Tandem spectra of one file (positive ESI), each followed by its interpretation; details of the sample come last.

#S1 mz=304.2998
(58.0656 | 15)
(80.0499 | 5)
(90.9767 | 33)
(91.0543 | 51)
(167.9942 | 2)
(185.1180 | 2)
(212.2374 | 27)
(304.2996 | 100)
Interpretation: [M]+ of C21H38N: Benzododecinium, CCCCCCCCCCCC[N+](C)(C)Cc1ccccc1, or an isomer much like it. RT = 350 s.
Ranked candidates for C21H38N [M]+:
- Benzododecinium, CCCCCCCCCCCC[N+](C)(C)Cc1ccccc1: 46%
- something else: 54%
Assigned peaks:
- 304.2996: C21H38N+ precursor
- 212.2374: C14H30N+ loss of C7H8
- 91.0543: C7H7+
- 80.0499: C5H6N+
- 58.0656: C3H8N+

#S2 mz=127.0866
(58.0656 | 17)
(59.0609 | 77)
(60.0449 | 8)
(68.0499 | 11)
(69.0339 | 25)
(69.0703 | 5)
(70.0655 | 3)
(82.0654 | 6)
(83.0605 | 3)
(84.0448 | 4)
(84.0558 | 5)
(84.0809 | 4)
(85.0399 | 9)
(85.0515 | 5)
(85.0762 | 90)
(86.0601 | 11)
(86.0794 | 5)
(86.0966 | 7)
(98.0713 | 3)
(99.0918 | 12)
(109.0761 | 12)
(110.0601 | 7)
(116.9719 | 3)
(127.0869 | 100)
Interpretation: Ion formula C6H11N2O+; adduct and structure open. RT = 349 s.
Assigned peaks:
- 127.0869: C6H11N2O+ precursor
- 110.0601: C6H8NO+ loss of NH3
- 109.0761: C6H9N2+ loss of H2O
- 99.0918: C5H11N2+ loss of CO
- 86.0601: C4H8NO+ loss of C2H3N
- 85.0762: C4H9N2+ loss of C2H2O
- 85.0399: C3H5N2O+ loss of C3H6
- 84.0448: C4H6NO+ loss of C2H5N
- 82.0654: C5H8N+ loss of CH3NO
- 69.0703: C5H9+ loss of CH2N2O
- 69.0339: C4H5O+ loss of C2H6N2
- 68.0499: C4H6N+ loss of C2H5NO
- 60.0449: C2H6NO+ loss of C4H5N
- 59.0609: C2H7N2+ loss of C4H4O
- 58.0656: C3H8N+ loss of C3H3NO

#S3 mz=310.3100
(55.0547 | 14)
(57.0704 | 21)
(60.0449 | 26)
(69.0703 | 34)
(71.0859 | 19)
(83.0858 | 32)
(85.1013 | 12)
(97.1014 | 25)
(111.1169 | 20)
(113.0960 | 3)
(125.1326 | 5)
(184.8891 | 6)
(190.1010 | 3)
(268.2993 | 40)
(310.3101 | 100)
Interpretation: Ion formula C20H40NO+; adduct and structure open. RT = 352 s.
Ranked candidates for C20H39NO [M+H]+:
- N-[(Z)-octadec-9-enyl]acetamide, CCCCCCCCC=CCCCCCCCCNC(C)=O: 30%
- something else: 70%
Assigned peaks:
- 310.3101: C20H40NO+ precursor
- 268.2993: C18H38N+ loss of C2H2O
- 125.1326: C9H17+
- 113.0960: C7H13O+
- 111.1169: C8H15+
- 97.1014: C7H13+
- 85.1013: C6H13+
- 83.0858: C6H11+
- 71.0859: C5H11+
- 69.0703: C5H9+
- 60.0449: C2H6NO+
- 57.0704: C4H9+
- 55.0547: C4H7+

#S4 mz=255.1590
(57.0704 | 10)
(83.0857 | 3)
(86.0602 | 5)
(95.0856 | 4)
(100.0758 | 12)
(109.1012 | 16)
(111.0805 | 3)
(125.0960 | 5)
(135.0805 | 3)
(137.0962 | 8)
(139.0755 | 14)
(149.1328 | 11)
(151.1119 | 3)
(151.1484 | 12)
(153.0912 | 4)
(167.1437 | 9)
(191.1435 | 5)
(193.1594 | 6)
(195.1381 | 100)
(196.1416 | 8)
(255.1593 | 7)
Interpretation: C14H23O4+; most likely C14H22O4 as [M+H]+. No structure assigned. RT = 619 s.
Assigned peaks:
- 255.1593: C14H23O4+ precursor
- 195.1381: C12H19O2+ loss of C2H4O2
- 193.1594: C13H21O+ loss of CH2O3
- 191.1435: C13H19O+ loss of CH2O2 + H2O
- 167.1437: C11H19O+ loss of C3H4O3
- 151.1484: C11H19+
- 149.1328: C11H17+
- 139.0755: C8H11O2+
- 137.0962: C9H13O+
- 125.0960: C8H13O+
- 109.1012: C8H13+
- 95.0856: C7H11+
- 57.0704: C4H9+

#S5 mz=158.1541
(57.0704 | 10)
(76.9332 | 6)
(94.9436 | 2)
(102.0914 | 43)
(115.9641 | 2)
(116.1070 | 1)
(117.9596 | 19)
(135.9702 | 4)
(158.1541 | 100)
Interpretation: C9H20NO+; most likely C9H19NO as [M+H]+. No structure assigned. RT = 618 s.
Assigned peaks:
- 158.1541: C9H20NO+ precursor
- 102.0914: C5H12NO+ loss of C4H8
- 57.0704: C4H9+

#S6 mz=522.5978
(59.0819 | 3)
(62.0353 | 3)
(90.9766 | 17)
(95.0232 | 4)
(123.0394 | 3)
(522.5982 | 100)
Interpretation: Unassigned. RT = 347 s

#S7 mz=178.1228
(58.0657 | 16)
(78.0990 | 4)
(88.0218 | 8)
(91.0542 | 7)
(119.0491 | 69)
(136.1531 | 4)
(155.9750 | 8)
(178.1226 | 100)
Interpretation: Ion formula C11H16NO+; adduct and structure open. RT = 584 s.
Ranked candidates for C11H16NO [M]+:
- (3-formylphenyl)methyl-trimethylazanium, C[N+](C)(C)Cc1cccc(C=O)c1: 17%
- (2-formylphenyl)methyl-trimethylazanium, C[N+](C)(C)Cc1ccccc1C=O: 17%
- trimethyl(phenacyl)azanium, C[N+](C)(C)CC(=O)c1ccccc1: 16%
- (4-formylphenyl)methyl-trimethylazanium, C[N+](C)(C)Cc1ccc(C=O)cc1: 4%
- something else: 46%
Assigned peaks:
- 178.1226: C11H16NO+ precursor
- 119.0491: C8H7O+ loss of C3H9N
- 91.0542: C7H7+ loss of C4H9NO
- 58.0657: C3H8N+

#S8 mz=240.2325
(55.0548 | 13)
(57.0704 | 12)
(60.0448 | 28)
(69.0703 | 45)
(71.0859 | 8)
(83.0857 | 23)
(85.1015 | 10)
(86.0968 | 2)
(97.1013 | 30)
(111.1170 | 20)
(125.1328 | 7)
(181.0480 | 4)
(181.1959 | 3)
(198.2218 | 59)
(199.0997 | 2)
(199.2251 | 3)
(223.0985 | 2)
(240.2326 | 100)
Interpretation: Ion formula C15H30NO+; adduct and structure open. RT = 348 s.
Assigned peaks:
- 240.2326: C15H30NO+ precursor
- 198.2218: C13H28N+ loss of C2H2O
- 181.1959: C13H25+ loss of C2H5NO
- 125.1328: C9H17+
- 111.1170: C8H15+
- 97.1013: C7H13+
- 85.1015: C6H13+
- 83.0857: C6H11+
- 71.0859: C5H11+
- 69.0703: C5H9+
- 60.0448: C2H6NO+
- 57.0704: C4H9+
- 55.0548: C4H7+

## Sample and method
Acquired on: Q Exactive
Run type: blank
Dataset: ABX 3D Mouse Plates 22-28
Tags: 3DMouse
